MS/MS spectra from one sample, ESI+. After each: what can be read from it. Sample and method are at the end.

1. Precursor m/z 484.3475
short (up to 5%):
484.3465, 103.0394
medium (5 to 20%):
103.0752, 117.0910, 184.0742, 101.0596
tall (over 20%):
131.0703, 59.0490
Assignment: Likely formula C23H46O9 ([M+NH4]+, ion C23H50NO9+). Eluted at 11.8 min.
Peak assignments: 484.3465 C23H50NO9+ (precursor); 131.0703 C6H11O3+; 117.0910 C6H13O2+; 103.0752 C5H11O2+; 101.0596 C5H9O2+; 59.0490 C3H7O+

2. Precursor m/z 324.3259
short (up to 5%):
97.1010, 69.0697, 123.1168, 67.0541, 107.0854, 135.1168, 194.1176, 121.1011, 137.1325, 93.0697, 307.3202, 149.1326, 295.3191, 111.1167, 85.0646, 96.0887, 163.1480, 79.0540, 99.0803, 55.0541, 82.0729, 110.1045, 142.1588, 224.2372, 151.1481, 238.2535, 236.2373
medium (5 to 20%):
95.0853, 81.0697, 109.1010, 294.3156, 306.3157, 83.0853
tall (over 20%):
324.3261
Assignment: Composition C21H42NO+; not identified further. Eluted at 9.4 min.
Peak assignments: 324.3261 C21H42NO+ (precursor); 306.3157 C21H40N+ (loss of H2O); 294.3156 C20H40N+ (loss of CH2O); 238.2535 C16H32N+ (loss of C5H10O); 236.2373 C16H30N+ (loss of C5H12O); 224.2372 C15H30N+; 163.1480 C12H19+; 151.1481 C11H19+; 149.1326 C11H17+; 142.1588 C9H20N+; 137.1325 C10H17+; 135.1168 C10H15+; 123.1168 C9H15+; 121.1011 C9H13+; 111.1167 C8H15+; 109.1010 C8H13+; 107.0854 C8H11+; 99.0803 C6H11O+; 97.1010 C7H13+; 95.0853 C7H11+; 93.0697 C7H9+; 85.0646 C5H9O+; 83.0853 C6H11+; 81.0697 C6H9+; 79.0540 C6H7+; 69.0697 C5H9+; 67.0541 C5H7+; 55.0541 C4H7+

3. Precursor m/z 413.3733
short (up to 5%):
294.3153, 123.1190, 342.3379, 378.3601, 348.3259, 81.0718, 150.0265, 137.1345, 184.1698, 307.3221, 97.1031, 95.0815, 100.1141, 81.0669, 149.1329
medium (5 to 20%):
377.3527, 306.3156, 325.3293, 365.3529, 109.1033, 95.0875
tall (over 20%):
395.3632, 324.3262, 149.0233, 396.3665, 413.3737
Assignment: Likely formula C24H48N2O3 ([M+H]+, ion C24H49N2O3+). Eluted at 10.1 min.
Peak assignments: 413.3737 C24H49N2O3+ (precursor); 395.3632 C24H47N2O2+ (loss of H2O); 377.3527 C24H45N2O+ (loss of 2 H2O); 365.3529 C23H45N2O+ (loss of CH4O2); 324.3262 C21H42NO+ (loss of C3H7NO2); 306.3156 C21H40N+; 294.3153 C20H40N+

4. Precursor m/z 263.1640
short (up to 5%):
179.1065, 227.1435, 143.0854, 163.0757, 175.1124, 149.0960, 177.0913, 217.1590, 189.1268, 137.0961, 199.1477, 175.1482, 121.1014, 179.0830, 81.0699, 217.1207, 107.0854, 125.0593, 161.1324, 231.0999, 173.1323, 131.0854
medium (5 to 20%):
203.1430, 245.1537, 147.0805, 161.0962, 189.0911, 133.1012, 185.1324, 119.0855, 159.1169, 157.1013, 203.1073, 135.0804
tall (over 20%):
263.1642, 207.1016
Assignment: Composition C16H23O3+; not identified further. Eluted at 11.8 min.
Peak assignments: 263.1642 C16H23O3+ (precursor); 245.1537 C16H21O2+ (loss of H2O); 227.1435 C16H19O+ (loss of 2 H2O); 217.1590 C15H21O+ (loss of CH2O2); 207.1016 C12H15O3+ (loss of C4H8); 203.1430 C14H19O+ (loss of C2H4O2); 203.1073 C13H15O2+ (loss of C3H8O); 199.1477 C15H19+ (loss of CH2O2 + H2O); 189.1268 C13H17O+ (loss of C3H6O2); 189.0911 C12H13O2+ (loss of C4H10O); 185.1324 C14H17+ (loss of C2H6O3); 179.1065 C11H15O2+ (loss of C5H8O); 177.0913 C11H13O2+ (loss of C5H10O); 175.1482 C13H19+ (loss of C3H4O3); 175.1124 C12H15O+ (loss of C4H8O2); 173.1323 C13H17+ (loss of C3H6O3); 163.0757 C10H11O2+; 161.1324 C12H17+; 161.0962 C11H13O+; 159.1169 C12H15+; 157.1013 C12H13+; 149.0960 C10H13O+; 147.0805 C10H11O+; 143.0854 C11H11+; 137.0961 C9H13O+; 135.0804 C9H11O+; 133.1012 C10H13+; 131.0854 C10H11+; 125.0593 C7H9O2+; 121.1014 C9H13+; 119.0855 C9H11+; 107.0854 C8H11+; 81.0699 C6H9+

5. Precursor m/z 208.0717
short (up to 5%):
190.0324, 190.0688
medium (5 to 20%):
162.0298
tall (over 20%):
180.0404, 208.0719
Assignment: Likely formula C9H9N3O3 ([M+H]+, ion C9H10N3O3+). Eluted at 11.0 min.
Peak assignments: 208.0719 C9H10N3O3+ (precursor); 180.0404 C7H6N3O3+ (loss of C2H4); 162.0298 C7H4N3O2+ (loss of C2H6O)

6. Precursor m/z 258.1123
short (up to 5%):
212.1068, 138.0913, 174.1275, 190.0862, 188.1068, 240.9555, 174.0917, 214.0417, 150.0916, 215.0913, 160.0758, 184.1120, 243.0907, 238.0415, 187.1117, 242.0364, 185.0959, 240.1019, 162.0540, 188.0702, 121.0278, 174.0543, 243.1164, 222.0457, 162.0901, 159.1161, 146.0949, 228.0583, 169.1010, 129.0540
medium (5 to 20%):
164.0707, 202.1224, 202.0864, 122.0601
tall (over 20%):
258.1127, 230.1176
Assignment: Composition C15H16NO3+; not identified further. Eluted at 11.3 min.
Peak assignments: 258.1127 C15H16NO3+ (precursor); 240.1019 C15H14NO2+ (loss of H2O); 230.1176 C14H16NO2+ (loss of CO); 212.1068 C14H14NO+ (loss of CH2O2); 202.1224 C13H16NO+ (loss of C2O2); 202.0864 C12H12NO2+ (loss of C3H4O); 190.0862 C11H12NO2+ (loss of C4H4O); 188.1068 C12H14NO+ (loss of C3H2O2); 187.1117 C13H15O+ (loss of C2HNO2); 185.0959 C13H13O+ (loss of C2H3NO2); 184.1120 C13H14N+ (loss of C2H2O3); 174.1275 C12H16N+ (loss of C3O3); 174.0917 C11H12NO+ (loss of C4H4O2); 164.0707 C9H10NO2+ (loss of C6H6O); 162.0540 C9H8NO2+ (loss of C6H8O); 160.0758 C10H10NO+ (loss of C5H6O2); 150.0916 C9H12NO+; 138.0913 C8H12NO+; 122.0601 C7H8NO+

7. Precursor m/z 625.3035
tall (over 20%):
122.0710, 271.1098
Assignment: Likely formula C26H50O15 ([M+Na]+, ion C26H50NaO15+). This ion alone may not settle the call. Eluted at 9.5 min.

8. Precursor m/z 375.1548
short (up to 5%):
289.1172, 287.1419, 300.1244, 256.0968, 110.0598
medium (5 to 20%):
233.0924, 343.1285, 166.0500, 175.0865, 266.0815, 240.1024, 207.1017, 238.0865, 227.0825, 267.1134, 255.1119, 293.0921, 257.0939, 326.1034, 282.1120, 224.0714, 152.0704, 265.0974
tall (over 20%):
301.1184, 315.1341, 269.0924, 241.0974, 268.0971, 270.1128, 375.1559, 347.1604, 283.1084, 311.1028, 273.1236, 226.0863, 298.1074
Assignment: Likely formula C19H22N2O6 ([M+H]+, ion C19H23N2O6+). Eluted at 9.7 min.
Peak assignments: 375.1559 C19H23N2O6+ (precursor); 347.1604 C18H23N2O5+ (loss of CO); 343.1285 C18H19N2O5+ (loss of CH4O); 315.1341 C17H19N2O4+ (loss of C2H4O2); 311.1028 C17H15N2O4+ (loss of C2H8O2); 301.1184 C16H17N2O4+ (loss of C3H6O2); 298.1074 C17H16NO4+ (loss of C2H7NO2); 293.0921 C17H13N2O3+ (loss of C2H10O3); 283.1084 C16H15N2O3+ (loss of C3H8O3); 282.1120 C17H16NO3+ (loss of C2H7NO3); 273.1236 C15H17N2O3+; 270.1128 C16H16NO3+; 269.0924 C15H13N2O3+; 268.0971 C16H14NO3+; 267.1134 C16H15N2O2+; 266.0815 C16H12NO3+; 265.0974 C16H13N2O2+; 256.0968 C15H14NO3+; 255.1119 C15H15N2O2+; 241.0974 C14H13N2O2+; 240.1024 C15H14NO2+; 238.0865 C15H12NO2+; 233.0924 C12H13N2O3+; 226.0863 C14H12NO2+; 224.0714 C14H10NO2+; 207.1017 C12H15O3+; 175.0865 C10H11N2O+; 166.0500 C8H8NO3+; 152.0704 C8H10NO2+

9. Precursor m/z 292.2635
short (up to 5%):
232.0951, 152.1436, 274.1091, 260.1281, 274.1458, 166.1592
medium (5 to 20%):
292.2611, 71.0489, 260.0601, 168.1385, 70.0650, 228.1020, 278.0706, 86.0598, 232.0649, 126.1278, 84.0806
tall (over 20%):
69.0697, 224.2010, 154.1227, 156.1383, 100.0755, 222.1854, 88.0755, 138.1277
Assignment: Composition C19H34NO+; not identified further. Eluted at 8.8 min.
Peak assignments: 292.2611 C19H34NO+ (precursor); 224.2010 C14H26NO+ (loss of C5H8); 222.1854 C14H24NO+ (loss of C5H10); 168.1385 C10H18NO+; 156.1383 C9H18NO+; 154.1227 C9H16NO+; 138.1277 C9H16N+; 126.1278 C8H16N+; 100.0755 C5H10NO+; 88.0755 C4H10NO+; 86.0598 C4H8NO+; 84.0806 C5H10N+; 71.0489 C4H7O+; 70.0650 C4H8N+; 69.0697 C5H9+

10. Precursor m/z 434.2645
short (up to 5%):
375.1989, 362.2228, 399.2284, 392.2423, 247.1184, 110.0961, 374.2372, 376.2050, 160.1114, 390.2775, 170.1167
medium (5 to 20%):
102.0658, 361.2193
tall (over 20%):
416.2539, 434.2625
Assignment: Composition C23H36N3O5+; not identified further. Eluted at 9.3 min.
Peak assignments: 434.2625 C23H36N3O5+ (precursor); 416.2539 C23H34N3O4+ (loss of H2O); 102.0658 C3H8N3O+

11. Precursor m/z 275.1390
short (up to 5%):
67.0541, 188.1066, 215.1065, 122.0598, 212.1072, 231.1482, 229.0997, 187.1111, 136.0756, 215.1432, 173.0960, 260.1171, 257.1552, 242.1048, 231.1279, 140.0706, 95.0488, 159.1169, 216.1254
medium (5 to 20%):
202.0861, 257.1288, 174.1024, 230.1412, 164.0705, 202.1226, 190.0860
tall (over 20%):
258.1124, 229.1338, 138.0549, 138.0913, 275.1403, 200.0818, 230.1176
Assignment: Composition C15H19N2O3+; not identified further. Eluted at 11.3 min.
Peak assignments: 275.1403 C15H19N2O3+ (precursor); 258.1124 C15H16NO3+ (loss of NH3); 257.1288 C15H17N2O2+ (loss of H2O); 230.1176 C14H16NO2+ (loss of CH3NO); 229.1338 C14H17N2O+ (loss of CH2O2); 202.1226 C13H16NO+ (loss of C2H3NO2); 202.0861 C12H12NO2+ (loss of C3H7NO); 190.0860 C11H12NO2+ (loss of C4H7NO); 188.1066 C12H14NO+ (loss of C3H5NO2); 164.0705 C9H10NO2+; 138.0913 C8H12NO+; 138.0549 C7H8NO2+; 67.0541 C5H7+

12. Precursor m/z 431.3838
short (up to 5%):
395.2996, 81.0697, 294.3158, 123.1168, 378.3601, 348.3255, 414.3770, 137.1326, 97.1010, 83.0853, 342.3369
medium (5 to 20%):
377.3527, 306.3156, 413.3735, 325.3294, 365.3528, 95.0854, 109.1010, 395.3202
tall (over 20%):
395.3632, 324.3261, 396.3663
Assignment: Best ion formula, uncertain: C24H51N2O4+. Eluted at 10.2 min.
Peak assignments: 413.3735 C24H49N2O3+ (loss of H2O); 395.3632 C24H47N2O2+ (loss of 2 H2O); 377.3527 C24H45N2O+ (loss of 3 H2O); 365.3528 C23H45N2O+ (loss of CH6O3); 324.3261 C21H42NO+; 306.3156 C21H40N+; 109.1010 C8H13+; 95.0854 C7H11+

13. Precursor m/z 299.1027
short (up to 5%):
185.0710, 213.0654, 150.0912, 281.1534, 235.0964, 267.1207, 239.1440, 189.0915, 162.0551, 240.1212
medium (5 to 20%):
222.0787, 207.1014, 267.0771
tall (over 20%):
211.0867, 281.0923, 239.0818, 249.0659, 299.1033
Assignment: Likely formula C16H14N2O4 ([M+H]+, ion C16H15N2O4+). Eluted at 11.9 min.
Candidates for C16H14N2O4 [M+H]+, with the chance of each: COC(=O)C(O)CC(=O)c1nccc2c1[nH]c1ccccc12 (in silico), p=0.15; something else, p=0.85
Peak assignments: 299.1033 C16H15N2O4+ (precursor); 281.0923 C16H13N2O3+ (loss of H2O); 267.0771 C15H11N2O3+ (loss of CH4O); 249.0659 C15H9N2O2+ (loss of CH6O2); 239.0818 C14H11N2O2+ (loss of C2H4O2); 213.0654 C12H9N2O2+ (loss of C4H6O2); 211.0867 C13H11N2O+ (loss of C3H4O3); 185.0710 C11H9N2O+

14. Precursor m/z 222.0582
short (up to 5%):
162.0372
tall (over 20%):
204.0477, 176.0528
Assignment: Likely formula C11H11NO2S ([M+H]+, ion C11H12NO2S+). Eluted at 10.5 min.
Candidates for C11H11NO2S [M+H]+, with the chance of each: 4-(1,3-benzothiazol-2-yl)butanoic acid, O=C(O)CCCc1nc2ccccc2s1, p=0.25; something else, p=0.75
Peak assignments: 204.0477 C11H10NOS+ (loss of H2O); 176.0528 C10H10NS+ (loss of CH2O2)

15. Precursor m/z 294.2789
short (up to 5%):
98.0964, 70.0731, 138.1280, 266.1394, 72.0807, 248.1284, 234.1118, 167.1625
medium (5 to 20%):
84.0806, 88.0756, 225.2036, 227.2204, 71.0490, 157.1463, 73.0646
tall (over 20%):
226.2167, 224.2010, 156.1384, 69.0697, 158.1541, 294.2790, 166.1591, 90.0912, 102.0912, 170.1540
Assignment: Composition C19H36NO+; not identified further. Eluted at 9.0 min.
Peak assignments: 294.2790 C19H36NO+ (precursor); 226.2167 C14H28NO+ (loss of C5H8); 224.2010 C14H26NO+ (loss of C5H10); 170.1540 C10H20NO+; 166.1591 C11H20N+; 158.1541 C9H20NO+; 156.1384 C9H18NO+; 102.0912 C5H12NO+; 90.0912 C4H12NO+; 88.0756 C4H10NO+; 84.0806 C5H10N+; 73.0646 C4H9O+; 71.0490 C4H7O+; 69.0697 C5H9+

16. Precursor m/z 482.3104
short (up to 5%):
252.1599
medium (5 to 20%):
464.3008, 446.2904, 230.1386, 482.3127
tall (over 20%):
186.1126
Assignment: Composition C26H44NO7+; not identified further. Eluted at 10.8 min.
Peak assignments: 482.3127 C26H44NO7+ (precursor); 464.3008 C26H42NO6+ (loss of H2O); 446.2904 C26H40NO5+ (loss of 2 H2O); 230.1386 C11H20NO4+; 186.1126 C9H16NO3+

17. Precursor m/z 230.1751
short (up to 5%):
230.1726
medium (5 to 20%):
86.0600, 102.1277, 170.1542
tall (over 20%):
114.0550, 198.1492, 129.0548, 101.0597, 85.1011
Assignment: Likely formula C12H23NO3 ([M+H]+, ion C12H24NO3+). Likely class: Fatty Acyls. Eluted at 11.0 min.
Peak assignments: 230.1726 C12H24NO3+ (precursor); 198.1492 C11H20NO2+ (loss of CH4O); 170.1542 C10H20NO+ (loss of C2H4O2); 129.0548 C6H9O3+; 114.0550 C5H8NO2+; 102.1277 C6H16N+; 101.0597 C5H9O2+; 86.0600 C4H8NO+; 85.1011 C6H13+

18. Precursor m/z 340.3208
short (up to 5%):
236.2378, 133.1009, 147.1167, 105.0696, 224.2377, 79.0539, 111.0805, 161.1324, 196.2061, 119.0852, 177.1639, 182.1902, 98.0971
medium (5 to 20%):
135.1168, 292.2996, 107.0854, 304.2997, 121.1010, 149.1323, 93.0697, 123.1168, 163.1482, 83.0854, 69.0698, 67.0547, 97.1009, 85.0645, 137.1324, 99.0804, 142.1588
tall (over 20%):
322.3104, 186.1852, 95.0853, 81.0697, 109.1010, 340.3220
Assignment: Best ion formula, uncertain: C21H42NO2+. Eluted at 11.3 min.
Peak assignments: 340.3220 C21H42NO2+ (precursor); 322.3104 C21H40NO+ (loss of H2O); 304.2997 C21H38N+ (loss of 2 H2O); 292.2996 C20H38N+ (loss of CH4O2); 236.2378 C16H30N+; 186.1852 C11H24NO+; 163.1482 C12H19+; 149.1323 C11H17+; 142.1588 C9H20N+; 137.1324 C10H17+; 135.1168 C10H15+; 133.1009 C10H13+; 123.1168 C9H15+; 121.1010 C9H13+; 109.1010 C8H13+; 107.0854 C8H11+; 99.0804 C6H11O+; 97.1009 C7H13+; 95.0853 C7H11+; 93.0697 C7H9+; 85.0645 C5H9O+; 83.0854 C6H11+; 81.0697 C6H9+; 69.0698 C5H9+; 67.0547 C5H7+

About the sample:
Source given for the study: environmental samples
Mass spectrometer: Q Exactive
Preparation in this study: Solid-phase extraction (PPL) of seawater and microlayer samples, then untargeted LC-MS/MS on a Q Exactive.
Extract: solid-phase extraction (PPL)
Material: total organic matter
Setting: seaspray mesocosm
Data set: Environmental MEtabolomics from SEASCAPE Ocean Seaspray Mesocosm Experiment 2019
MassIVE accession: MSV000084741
